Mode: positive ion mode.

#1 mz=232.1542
60.0811 (9) <C3H10N+>
69.0700 (4)
70.0653 (5) <C4H8N+>
72.0811 (10) <C4H10N+>
74.0603 (15) <C3H8NO+>
81.0335 (4)
84.9598 (4)
85.0285 (100) <C4H5O2+>
86.0965 (81) <C5H12N+>
87.0997 (6)
99.0438 (9) <C5H7O2+>
101.0598 (11) <C5H9O2+>
111.9681 (4)
126.0912 (3)
127.0944 (6)
128.1067 (4)
168.1017 (4)
173.0804 (17) <C8H13O4+ (loss of C3H9N)>
186.1325 (8)
186.1496 (10) <C10H20NO2+ (loss of CH2O2)>
187.1441 (4)
232.1541 (31) <C11H22NO4+ precursor>
Fragments are those of a acylcarnitine. Mass fits CAR 4:0, C11H21NO4, as [M+H]+. tR 0.6 min.

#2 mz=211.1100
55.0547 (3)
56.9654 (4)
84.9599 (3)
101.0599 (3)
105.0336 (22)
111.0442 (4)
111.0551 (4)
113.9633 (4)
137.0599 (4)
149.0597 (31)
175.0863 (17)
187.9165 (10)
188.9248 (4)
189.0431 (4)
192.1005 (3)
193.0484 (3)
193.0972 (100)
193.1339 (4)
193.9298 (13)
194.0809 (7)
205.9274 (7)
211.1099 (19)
Unassigned. tR 0.7 min.

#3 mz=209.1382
56.9653 (1)
59.0495 (17) <C3H7O+>
70.0654 (1)
84.9596 (1)
87.0440 (1)
89.0597 (100) <C4H9O2+>
103.0753 (4)
107.0702 (8) <C4H11O3+>
133.0860 (13) <C6H13O3+ (loss of C3H8O2)>
149.0597 (1)
151.0964 (25) <C6H15O4+ (loss of C3H6O)>
163.0751 (1)
167.9767 (1)
187.0277 (5)
191.0701 (1)
192.1009 (1)
203.9383 (3)
205.0381 (6)
Likely formula C9H20O5 ([M+H]+, ion C9H21O5+). Class: Organooxygen compounds. (p = 0.99). tR 0.8 min.
Candidates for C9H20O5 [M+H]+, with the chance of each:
  2-[2-[2-(2-hydroxyethoxy)ethoxy]ethoxy]propan-1-ol, CC(CO)OCCOCCOCCO (in silico) (0.16)
  COCCOCCOCCOCCO (0.06)
  other (0.78)

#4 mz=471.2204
70.0654 (3)
77.0517 (2)
84.0444 (14) <C4H6NO+>
86.0965 (100) <C5H12N+>
87.0553 (9) <C3H7N2O+>
92.0085 (2)
133.0606 (34) <C4H9N2O3+>
181.0616 (3)
183.1122 (3)
225.0691 (2)
226.0824 (7) <C9H12N3O4+>
229.1189 (4)
246.1441 (3)
294.1447 (8) <C14H20N3O4+>
311.1718 (8) <C14H23N4O4+>
339.1674 (3)
391.1601 (3)
395.3754 (2)
440.3932 (2)
Likely formula C19H30N6O8 ([M+H]+, ion C19H31N6O8+). Class: Polypeptides. (p = 0.99). tR 0.8 min.
Candidates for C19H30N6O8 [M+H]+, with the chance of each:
  CC(C)CC(NC(=O)C(CC(N)=O)NC(=O)C1CCC(=O)N1)C(=O)NC(CC(N)=O)C(=O)O (in silico) (0.20)
  other (0.80)

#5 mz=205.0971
55.9350 (1)
60.0447 (2)
87.0440 (3)
103.0388 (1)
105.9346 (2)
118.0650 (10) <C8H8N+ (loss of C3H5NO2)>
128.9506 (7)
132.0809 (5) <C9H10N+ (loss of C2H3NO2)>
135.9451 (3)
144.0807 (14) <C10H10N+ (loss of CH3NO2)>
146.0600 (86) <C9H8NO+ (loss of C2H5NO)>
146.9608 (4)
147.0637 (3)
159.0917 (11) <C10H11N2+ (loss of CH2O2)>
163.9402 (6)
170.0604 (5) <C11H8NO+ (loss of H2O + NH3)>
176.9722 (4)
181.9511 (6)
187.0864 (2)
188.0706 (100) <C11H10NO2+ (loss of NH3)>
189.0742 (6)
205.0975 (3) <C11H13N2O2+ precursor>
Neutral formula C11H12N2O2 ([M+H]+); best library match Tryptophan, SMILES NC(Cc1c[nH]c2ccccc12)C(=O)O. The isomer O=C(O)CNCc1c[nH]c2ccccc12 fits about as well. tR 0.8 min.

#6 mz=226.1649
59.0496 (28) <C3H7O+>
69.0337 (2)
87.0440 (2)
89.0597 (100) <C4H9O2+>
103.0754 (19) <C5H11O2+>
107.0703 (9) <C4H11O3+>
113.9638 (2)
130.9786 (2)
133.0859 (72) <C6H13O3+ (loss of C3H11NO2)>
134.0894 (2)
147.1012 (5) <C7H15O3+ (loss of C2H9NO2)>
151.0964 (28) <C6H15O4+ (loss of C3H9NO)>
159.0104 (2)
163.1227 (2)
172.0055 (2)
175.0058 (2)
191.1276 (5) <C9H19O4+ (loss of H2O + NH3)>
203.0238 (2)
203.9378 (3)
207.0648 (5)
208.9438 (3)
209.1387 (38) <C9H21O5+ (loss of NH3)>
Likely formula C9H20O5 ([M+NH4]+, ion C9H24NO5+). Class: Organooxygen compounds. (p = 0.99). tR 0.8 min.
Candidates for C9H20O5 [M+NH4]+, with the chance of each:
  COCCOCCOCCOCCO (0.45)
  3-[2-[2-(2-hydroxyethoxy)ethoxy]ethoxy]propan-1-ol, OCCCOCCOCCOCCO (in silico) (0.05)
  1-[2-[2-(2-hydroxyethoxy)ethoxy]ethoxy]propan-2-ol, CC(O)COCCOCCOCCO (in silico) (0.03)
  other (0.47)

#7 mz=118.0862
55.0547 (11) <C4H7+ (loss of CH5NO2)>
56.0500 (7) <C3H6N+ (loss of C2H6O2)>
58.0656 (6) <C3H8N+ (loss of C2H4O2)>
59.0496 (2) <C3H7O+ (loss of C2H5NO)>
59.0734 (8)
60.0448 (1)
72.0810 (9) <C4H10N+ (loss of CH2O2)>
82.0653 (1) <C5H8N+ (loss of 2 H2O)>
83.0493 (3) <C5H7O+ (loss of H2O + NH3)>
100.0757 (6) <C5H10NO+ (loss of H2O)>
101.0597 (20) <C5H9O2+ (loss of NH3)>
102.0630 (1)
113.9635 (1)
118.0862 (100) <C5H12NO2+ precursor>
[M+H]+ of C5H11NO2. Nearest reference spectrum 5-aminopentanoate, NCCCCC(=O)O; the fit is partial, so an isomer is as likely. Alternative with the same formula: 3-Amino-2,2-dimethylpropanoic acid (CC(C)(CN)C(=O)O). (Organic acids and derivatives > Carboxylic acids and derivatives). tR 1.1 min.

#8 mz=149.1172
56.9653 (1)
57.0339 (3)
59.0496 (94) <C3H7O+ (loss of C4H10O2)>
60.0529 (1)
67.9351 (1)
71.9296 (4)
73.0650 (100) <C4H9O+ (loss of C3H8O2)>
74.0683 (3)
88.9526 (1)
89.9398 (7)
90.9034 (1)
90.9477 (1)
97.0075 (5)
99.0032 (12)
105.0335 (16)
107.9503 (14)
121.0284 (4)
122.0191 (42)
125.9609 (26)
130.9663 (16)
132.0034 (9)
144.9823 (1)
Likely formula C7H16O3 ([M+H]+, ion C7H17O3+). Class: Organooxygen compounds. (p = 0.94). tR 1.3 min.

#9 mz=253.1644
59.0496 (8) <C3H7O+>
59.0775 (3)
87.0445 (4) <C4H7O2+>
89.0596 (100) <C4H9O2+>
93.9323 (4)
100.1267 (4)
103.0746 (4)
107.0704 (6) <C4H11O3+>
133.0858 (32) <C6H13O3+>
136.0754 (8)
183.8968 (4)
195.1223 (20) <C8H19O5+ (loss of C3H6O)>
208.0962 (7)
229.9494 (5)
Likely formula C11H24O6 ([M+H]+, ion C11H25O6+). Class: Organooxygen compounds. (p = 0.97). tR 1.4 min.
Candidates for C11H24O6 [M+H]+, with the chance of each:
  CC(CO)OCCOCCOCCOCCO (in silico) (0.11)
  other (0.89)

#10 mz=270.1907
59.0497 (12) <C3H7O+>
70.0655 (4)
84.9595 (4)
89.0597 (100) <C4H9O2+>
107.0221 (3)
133.0860 (41) <C6H13O3+>
151.0963 (6) <C6H15O4+>
177.1118 (7) <C8H17O4+ (loss of C3H11NO2)>
195.1228 (46) <C8H19O5+ (loss of C3H9NO)>
196.1275 (4)
207.0650 (4)
253.1647 (26) <C11H25O6+ (loss of NH3)>
Likely formula C11H24O6 ([M+NH4]+, ion C11H28NO6+). Class: Organooxygen compounds. (p = 0.99). tR 1.4 min.
Candidates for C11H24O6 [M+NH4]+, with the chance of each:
  CC(CO)OCCOCCOCCOCCO (in silico) (0.10)
  CC(O)COCCOCCOCCOCCO (0.10)
  2,5,8,11,14-Pentaoxahexadecan-16-ol, COCCOCCOCCOCCOCCO (0.07)
  other (0.73)

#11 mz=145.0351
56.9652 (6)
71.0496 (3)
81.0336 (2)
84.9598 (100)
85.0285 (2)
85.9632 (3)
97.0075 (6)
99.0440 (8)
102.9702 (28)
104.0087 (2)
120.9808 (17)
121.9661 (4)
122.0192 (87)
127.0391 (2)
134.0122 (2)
Unknown. tR 1.5 min.

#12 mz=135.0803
55.9350 (20)
56.9655 (19)
57.0313 (4)
57.0341 (4)
57.9322 (4)
72.9376 (7)
73.0293 (4)
79.0544 (66) <C6H7+ (loss of C3H4O)>
84.9602 (22)
90.9481 (9)
91.0541 (79) <C7H7+ (loss of C2H4O)>
93.0701 (12) <C7H9+ (loss of C2H2O)>
97.0080 (11)
104.8563 (5)
105.0700 (40) <C8H9+ (loss of CH2O)>
107.0498 (6) <C7H7O+ (loss of C2H4)>
107.0855 (100) <C8H11+ (loss of CO)>
109.0650 (19) <C7H9O+ (loss of C2H2)>
109.8567 (5)
135.0807 (42) <C9H11O+ precursor>
Composition C9H11O+; not identified further. (p = 1.00). tR 1.5 min.

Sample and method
Organism: Homo sapiens
Acquired on: Q Exactive
Study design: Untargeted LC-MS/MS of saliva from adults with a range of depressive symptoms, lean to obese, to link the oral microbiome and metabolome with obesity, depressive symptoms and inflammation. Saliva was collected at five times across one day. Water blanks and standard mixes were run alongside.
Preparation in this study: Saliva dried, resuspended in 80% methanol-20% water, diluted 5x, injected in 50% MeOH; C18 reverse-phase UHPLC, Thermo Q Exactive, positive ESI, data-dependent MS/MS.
Extract: 80% methanol
Material: saliva
Time: waking
Title: SEED - Saliva Dataset
Keywords: saliva, human, SEED
Accession: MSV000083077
